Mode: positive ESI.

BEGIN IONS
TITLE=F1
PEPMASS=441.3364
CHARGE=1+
93.0698 10 C7H9+
95.0856 22 C7H11+
109.1015 16 C8H13+
119.0852 29 C9H11+
121.1010 28 C9H13+
145.1008 27 C11H13+
173.1325 10 C13H17+
175.1481 16 C13H19+
177.1640 27 C13H21+
187.1479 70 C14H19+
201.1637 24 C15H21+
205.1587 16 C14H21O+
233.1536 100 C15H21O2+
441.3383 18 C29H45O3+ precursor
END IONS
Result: Composition C29H45O3+; not identified further. Class: Prenol lipids. Eluted at 347 s.

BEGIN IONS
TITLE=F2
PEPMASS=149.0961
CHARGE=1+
79.0544 4 C6H7+ (loss of C4H6O)
91.0541 3 C7H7+ (loss of C3H6O)
93.0699 14 C7H9+ (loss of C3H4O)
105.0334 7 C7H5O+ (loss of C3H8)
105.0699 8 C8H9+ (loss of C2H4O)
106.0774 1
107.0853 1 C8H11+ (loss of C2H2O)
116.0384 1
119.0855 1 C9H11+ (loss of CH2O)
121.0277 1
121.1011 18 C9H13+ (loss of CO)
123.0808 2 C8H11O+ (loss of C2H2)
149.0961 100 C10H13O+ precursor
END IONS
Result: Composition C10H13O+; not identified further. Eluted at 350 s.

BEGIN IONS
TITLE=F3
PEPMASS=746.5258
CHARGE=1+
59.0496 100 C3H7O+
88.0718 5
103.0754 13 C5H11O2+
114.8432 5
131.0703 90 C6H11O3+
158.0323 5
189.1120 6 C9H17O4+
224.9689 5
320.0150 6
323.2932 6 C21H39O2+
360.3484 6 C21H46NO3+
364.8472 5
END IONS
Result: Ion C36H76NO14+, likely [M+NH4]+ of C36H72O14; structure open. Class: Organooxygen compounds. Eluted at 352 s.
Chance of each structure for C36H72O14 [M+NH4]+: CC(O)COC(C)COC(C)COC(C)COC(C)COC(C)COC(C)COC(C)COC(C)COC(C)COC(C)COCCC(=O)O: 0.15 | not listed: 0.85

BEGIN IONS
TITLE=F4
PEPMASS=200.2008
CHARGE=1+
52.9538 2
57.0703 4 C4H9+
59.0816 2
63.9300 3
64.9777 5
74.0967 6 C4H12N+
88.0757 21 C4H10NO+
95.0856 3 C7H11+
102.0914 14 C5H12NO+ (loss of C7H14)
117.9596 10
154.1172 3
174.9945 3
200.2008 100 C12H26NO+ precursor
END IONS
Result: Ion C12H26NO+, likely [M+H]+ of C12H25NO; structure open. Eluted at 358 s.
Chance of each structure for C12H25NO [M+H]+: Dodecanamide, CCCCCCCCCCCC(N)=O: 0.27 | 4-octylmorpholine, CCCCCCCCN1CCOCC1: 0.06 | not listed: 0.67

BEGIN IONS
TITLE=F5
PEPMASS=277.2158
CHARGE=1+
67.0546 26 C5H7+
75.0035 5
79.0543 12 C6H7+
81.0701 12 C6H9+
93.0698 33 C7H9+
95.0855 13 C7H11+
107.0857 32 C8H11+
109.1012 6 C8H13+
121.1012 100 C9H13+
135.1169 61 C10H15+
149.1328 6 C11H17+
159.1174 7 C12H15+
251.1119 6
277.2156 84 C18H29O2+ precursor
END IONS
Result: Composition C18H29O2+; not identified further. Class: Fatty Acyls. Eluted at 373 s.

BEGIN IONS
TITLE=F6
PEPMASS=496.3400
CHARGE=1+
60.0811 3
86.0965 23 C5H12N+
104.1070 95 C5H14NO+
125.0001 6 C2H6O4P+
184.0732 100 C5H15NO4P+
496.3399 8 C24H51NO7P+ precursor
END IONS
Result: [M+H]+ of LPC 16:0, C24H50NO7P (rule-based lipid annotation). Eluted at 374 s.

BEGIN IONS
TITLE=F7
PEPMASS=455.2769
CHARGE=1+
57.0339 5 C3H5O+
73.0558 4
83.0856 5 C6H11+
98.9841 47 H4O4P+
111.1165 5 C8H15+
149.0677 3
155.0104 100 C3H8O5P+
159.1697 4
173.0209 6 C3H10O6P+
229.0466 7 C6H14O7P+
341.4037 4
385.3165 4
END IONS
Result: Ion C21H44O8P+, likely [M+H]+ of C21H43O8P; structure open. Class: Glycerophospholipids. Eluted at 376 s.

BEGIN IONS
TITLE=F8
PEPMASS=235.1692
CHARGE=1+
53.9818 2
57.0704 21 C4H9+
100.9530 2
129.8556 2
179.1065 31 C11H15O2+ (loss of C4H8)
185.8088 2
220.8692 3
235.1694 100 C15H23O2+ precursor
END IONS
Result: Ion C15H23O2+, likely [M+H]+ of C15H22O2; structure open. Eluted at 378 s.
Chance of each structure for C15H22O2 [M+H]+: 3,5-Ditert-butyl-4-hydroxybenzaldehyde, CC(C)(C)c1cc(C=O)cc(C(C)(C)C)c1O: 0.46 | 3,5-Di-tert-butylsalicylaldehyde, CC(C)(C)c1cc(C=O)c(O)c(C(C)(C)C)c1: 0.08 | not listed: 0.46

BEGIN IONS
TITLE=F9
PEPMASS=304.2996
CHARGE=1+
58.0656 18 C3H8N+
91.0542 55 C7H7+
107.0849 4 C8H11+
195.1359 5
203.9814 4
212.2373 27 C14H30N+ (loss of C7H8)
304.2994 100 C21H38N+ precursor
END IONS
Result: [M]+ of C21H38N: Benzododecinium, CCCCCCCCCCCC[N+](C)(C)Cc1ccccc1, or an isomer much like it. Class: Benzene and substituted derivatives. Eluted at 379 s.
Chance of each structure for C21H38N [M]+: Benzododecinium, CCCCCCCCCCCC[N+](C)(C)Cc1ccccc1: 0.96 | not listed: 0.04

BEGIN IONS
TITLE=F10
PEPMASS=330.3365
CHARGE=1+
70.0655 3 C4H8N+
88.0758 11 C4H10NO+
106.0864 8 C4H12NO2+
166.9801 2
312.3253 3 C20H42NO+ (loss of H2O)
330.3365 100 C20H44NO2+ precursor
END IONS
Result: Composition C20H44NO2+; not identified further. Eluted at 388 s.
Chance of each structure: 2-[hexadecyl(2-hydroxyethyl)amino]ethanol, CCCCCCCCCCCCCCCCN(CCO)CCO as [M+H]+: 0.33 | eicosanoate, CCCCCCCCCCCCCCCCCCCC(=O)O as [M+NH4]+: 0.04 | not listed: 0.63

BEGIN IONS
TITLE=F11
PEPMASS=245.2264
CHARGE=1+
81.0701 15 C6H9+
93.0703 7 C7H9+
95.0857 35 C7H11+
107.0860 7 C8H11+
109.1014 9 C8H13+
119.0859 27 C9H11+
121.1016 10 C9H13+
133.1016 36 C10H13+
135.1169 13 C10H15+
147.1170 13 C11H15+ (loss of C7H14)
149.1314 10
161.1333 25 C12H17+ (loss of C6H12)
175.1486 12 C13H19+ (loss of C5H10)
245.2267 100 C18H29+ precursor
END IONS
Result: Composition C18H29+; not identified further. Eluted at 388 s.
Chance of each structure for C18H30O [M+H-H2O]+: octadeca-7,9,12,15-tetraen-6-ol, CCC=CCC=CCC=CC=CC(O)CCCCC: 0.25 | octadeca-3,6,10,12-tetraen-9-ol, CCC=CCC=CCC(O)C=CC=CCCCCC: 0.06 | octadeca-4,6,9,12-tetraen-3-ol, CCCCCC=CCC=CCC=CC=CC(O)CC: 0.04 | not listed: 0.65

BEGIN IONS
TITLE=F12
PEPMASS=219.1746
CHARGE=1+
57.0704 18 C4H9+
82.9451 10
84.0648 2
107.0850 2 C8H11+
111.1426 2
163.1119 8 C11H15O+ (loss of C4H8)
203.1434 2 C14H19O+ (loss of CH4)
219.1746 100 C15H23O+ precursor
END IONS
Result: Ion C15H23O+, likely [M+H]+ of C15H22O; structure open. Eluted at 394 s.
Chance of each structure: 3,5-Di-tert-butylbenzaldehyde, CC(C)(C)c1cc(C=O)cc(C(C)(C)C)c1 as [M+H]+: 0.37 | 3,5-Di-tert-butyl-4-hydroxybenzyl alcohol, CC(C)(C)c1cc(CO)cc(C(C)(C)C)c1O as [M+H-H2O]+: 0.05 | not listed: 0.58

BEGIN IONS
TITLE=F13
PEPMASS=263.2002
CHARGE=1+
81.0701 24 C6H9+
93.0698 24 C7H9+
95.0857 28 C7H11+
107.0854 36 C8H11+
109.1013 17 C8H13+
121.1014 35 C9H13+
133.1015 9 C10H13+
135.1166 36 C10H15+
147.1172 16 C11H15+
149.1326 67 C11H17+
153.0912 8 C9H13O2+
193.1221 9 C12H17O2+ (loss of C5H10)
203.1798 8 C15H23+ (loss of C2H4O2)
263.2008 100 C17H27O2+ precursor
END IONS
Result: Composition C17H27O2+; not identified further. Eluted at 404 s.

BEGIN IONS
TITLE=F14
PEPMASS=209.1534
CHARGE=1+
81.0700 27 C6H9+
84.9599 21
93.0700 32 C7H9+
95.0856 90 C7H11+
107.0856 47 C8H11+
109.1012 26 C8H13+
117.9596 28
121.1015 10 C9H13+ (loss of C4H8O2)
135.9698 10
149.0598 12
149.1325 100 C11H17+ (loss of C2H4O2)
173.1328 12 C13H17+ (loss of 2 H2O)
191.1429 30 C13H19O+ (loss of H2O)
209.1542 70 C13H21O2+ precursor
END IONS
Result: Composition C13H21O2+; not identified further. Eluted at 404 s.

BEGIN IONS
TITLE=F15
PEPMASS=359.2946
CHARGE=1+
67.0546 20 C5H7+
81.0701 69 C6H9+
93.0699 30 C7H9+
95.0855 79 C7H11+
107.0855 46 C8H11+
109.1013 44 C8H13+
121.1012 76 C9H13+
135.1168 88 C10H15+
147.1165 20 C11H15+
149.1326 75 C11H17+
163.1481 32 C12H19+
189.1637 19 C14H21+
195.1382 23 C12H19O2+
359.2948 100 C24H39O2+ precursor
END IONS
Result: Putatively Lithocholic acid (C24H40O3, [M+H-H2O]+): CC(CCC(=O)O)C1CCC2C3CCC4CC(O)CCC4(C)C3CCC12C. Eluted at 406 s.

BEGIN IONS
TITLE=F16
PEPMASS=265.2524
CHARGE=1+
55.0548 18 C4H7+
57.0704 28 C4H9+
67.0547 19 C5H7+
69.0702 55 C5H9+
81.0701 38 C6H9+
83.0857 44 C6H11+
95.0856 51 C7H11+
97.1012 44 C7H13+
109.1014 27 C8H13+
121.1011 34 C9H13+
135.1169 27 C10H15+
149.1329 22 C11H17+
247.2426 39 C18H31+ (loss of H2O)
265.2527 100 C18H33O+ precursor
END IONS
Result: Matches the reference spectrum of FA 18:1: C18H34O2, ion [M+H-H2O]+. Belongs to fatty acid. Eluted at 411 s.

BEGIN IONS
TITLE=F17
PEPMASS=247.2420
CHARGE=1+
67.0547 9 C5H7+
81.0701 20 C6H9+
93.0701 28 C7H9+
95.0856 27 C7H11+
107.0858 20 C8H11+
109.1010 19 C8H13+
121.1011 33 C9H13+
123.1166 9 C9H15+
124.0874 10
135.1169 27 C10H15+
149.1329 31 C11H17+ (loss of C7H14)
163.1482 20 C12H19+ (loss of C6H12)
177.1641 22 C13H21+ (loss of C5H10)
247.2423 100 C18H31+ precursor
END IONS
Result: Composition C18H31+; not identified further. Eluted at 413 s.

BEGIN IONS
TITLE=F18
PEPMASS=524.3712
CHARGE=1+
86.0969 20 C5H12N+
104.1070 95 C5H14NO+
123.1634 4
125.0003 6 C2H6O4P+
162.9052 4
184.0735 100 C5H15NO4P+
357.2970 4
524.3778 6
END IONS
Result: Fragments are those of a lysophosphatidylcholine. Mass fits LPC 18:0, C26H54NO7P, as [M+H]+. Eluted at 413 s.

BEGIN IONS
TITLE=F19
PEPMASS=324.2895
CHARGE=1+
62.0605 100 C2H8NO+
67.0546 4
81.0701 10 C6H9+
95.0856 10 C7H11+
306.2803 3
324.2901 12 C20H38NO2+ precursor
END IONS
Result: Lipid NAE 18:2 (C20H37NO2, [M+H]+); chains and positions are not fixed. Eluted at 419 s.

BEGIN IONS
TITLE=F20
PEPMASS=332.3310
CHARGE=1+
58.0656 18 C3H8N+
82.0742 4
91.0543 52 C7H7+
127.1567 4
240.2690 29 C16H34N+ (loss of C7H8)
332.3315 100 C23H42N+ precursor
END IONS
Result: [M]+ of C23H42N: Benzyl-dimethyl-tetradecylammonium, CCCCCCCCCCCCCC[N+](C)(C)Cc1ccccc1, or an isomer much like it. Class: Benzene and substituted derivatives. Eluted at 426 s.
Chance of each structure for C23H42N [M]+: Benzyl-dimethyl-tetradecylammonium, CCCCCCCCCCCCCC[N+](C)(C)Cc1ccccc1: 0.96 | not listed: 0.04

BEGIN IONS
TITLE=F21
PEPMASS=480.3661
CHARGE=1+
51.9745 1
83.0802 1
91.9332 1
164.1045 2 C8H15NNaO+
211.1295 2
246.2593 1
292.2247 26 C16H31NNaO2+
480.3671 100 C26H51NNaO5+ precursor
END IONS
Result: Composition C26H51NNaO5+; not identified further. Eluted at 443 s.

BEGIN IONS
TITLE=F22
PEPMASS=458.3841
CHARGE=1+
55.0547 8 C4H7+
83.0861 48 C6H11+
100.1120 14 C6H14N+
118.1225 100 C6H16NO+
137.8463 6
184.8546 5
270.2425 92 C16H32NO2+
290.0971 7
293.2257 7
329.1712 7
350.7992 7
END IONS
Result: Ion C26H52NO5+, likely [M+H]+ of C26H51NO5; structure open. Class: Fatty Acyls. Eluted at 444 s.

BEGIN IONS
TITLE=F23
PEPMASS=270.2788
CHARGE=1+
57.0704 16 C4H9+
71.0856 16 C5H11+
79.0355 4
139.0313 4
158.1541 45 C9H20NO+
178.9446 5
191.1767 3
270.2788 100 C17H36NO+ precursor
END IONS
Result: Ion C17H36NO+, likely [M+H]+ of C17H35NO; structure open. Eluted at 470 s.
Chance of each structure for C17H35NO [M+H]+: N,N-bis(2-ethylhexyl)formamide, CCCCC(CC)CN(C=O)CC(CC)CCCC: 0.28 | N,N-dioctylformamide, CCCCCCCCN(C=O)CCCCCCCC: 0.06 | N-octylnonanamide, CCCCCCCCNC(=O)CCCCCCCC: 0.04 | not listed: 0.62

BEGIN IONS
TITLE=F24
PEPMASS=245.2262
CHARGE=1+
81.0700 11 C6H9+
93.0700 11 C7H9+
95.0854 17 C7H11+
105.0698 20 C8H9+
107.0855 11 C8H11+
119.0856 23 C9H11+
121.1013 20 C9H13+
133.1009 18 C10H13+
135.1170 8 C10H15+
147.1169 28 C11H15+ (loss of C7H14)
161.1325 33 C12H17+ (loss of C6H12)
175.1485 11 C13H19+ (loss of C5H10)
189.1637 19 C14H21+ (loss of C4H8)
245.2263 100 C18H29+ precursor
END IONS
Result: Composition C18H29+; not identified further. Eluted at 473 s.

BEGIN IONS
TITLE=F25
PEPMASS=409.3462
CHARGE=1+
81.0701 21 C6H9+
95.0855 27 C7H11+
107.0856 27 C8H11+
121.1013 23 C9H13+
135.1167 20 C10H15+
147.1168 17 C11H15+
159.1172 27 C12H15+
163.1484 21 C12H19+
177.1641 27 C13H21+
187.1486 31 C14H19+
201.1638 66 C15H21+
203.1806 31
215.1797 33 C16H23+
409.3469 100 C29H45O+ precursor
END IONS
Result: Composition C29H45O+; not identified further. Eluted at 484 s.

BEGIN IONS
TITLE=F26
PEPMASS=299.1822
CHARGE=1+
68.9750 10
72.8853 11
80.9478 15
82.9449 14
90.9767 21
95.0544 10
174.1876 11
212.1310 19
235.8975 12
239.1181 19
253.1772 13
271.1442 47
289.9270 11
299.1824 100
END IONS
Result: No confident match or formula. Eluted at 527 s.

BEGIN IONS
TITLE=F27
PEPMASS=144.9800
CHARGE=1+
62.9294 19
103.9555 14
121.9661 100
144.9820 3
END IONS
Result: No confident match or formula. Eluted at 563 s.

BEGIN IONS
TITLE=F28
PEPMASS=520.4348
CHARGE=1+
57.0703 12 C4H9+
85.1011 8 C6H13+
135.0446 5 C8H7O2+
149.0599 10 C9H9O2+
176.1176 5
177.0544 100 C10H9O3+
244.7566 6
259.2888 6
370.8245 6
432.3814 5
END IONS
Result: Ion C32H58NO4+, likely [M+NH4]+ of C32H54O4; structure open. Eluted at 602 s.

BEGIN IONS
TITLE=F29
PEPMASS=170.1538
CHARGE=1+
55.0547 4 C4H7+
60.0448 19 C2H6NO+
62.9822 5
69.0703 44 C5H9+
72.0447 16 C3H6NO+ (loss of C7H14)
89.0710 20
92.0496 12
93.0574 17
111.1168 19 C8H15+ (loss of C2H5NO)
128.1433 100 C8H18N+ (loss of C2H2O)
128.9512 5
129.1463 4
146.9615 4
170.1540 63 C10H20NO+ precursor
END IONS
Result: Composition C10H20NO+; not identified further. Eluted at 705 s.

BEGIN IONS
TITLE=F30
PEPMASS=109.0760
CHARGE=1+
53.9199 1
67.0546 1 C5H7+ (loss of CH2N2)
68.0497 5 C4H6N+ (loss of C2H3N)
69.0451 4 C3H5N2+ (loss of C3H4)
80.0497 1 C5H6N+ (loss of CH3N)
87.0041 4
93.0573 1 C6H7N+•
109.0761 100 C6H9N2+ precursor
END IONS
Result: Composition C6H9N2+; not identified further. Eluted at 705 s.

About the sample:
Species: Rattus
Instrument: Q Exactive
Study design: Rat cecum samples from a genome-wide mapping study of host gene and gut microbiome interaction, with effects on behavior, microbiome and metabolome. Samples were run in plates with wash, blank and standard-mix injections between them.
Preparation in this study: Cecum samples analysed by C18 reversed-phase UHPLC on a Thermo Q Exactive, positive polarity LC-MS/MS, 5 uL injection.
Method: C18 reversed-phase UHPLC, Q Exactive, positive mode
Material: cecum
Data set: SEED - Rat Cecum
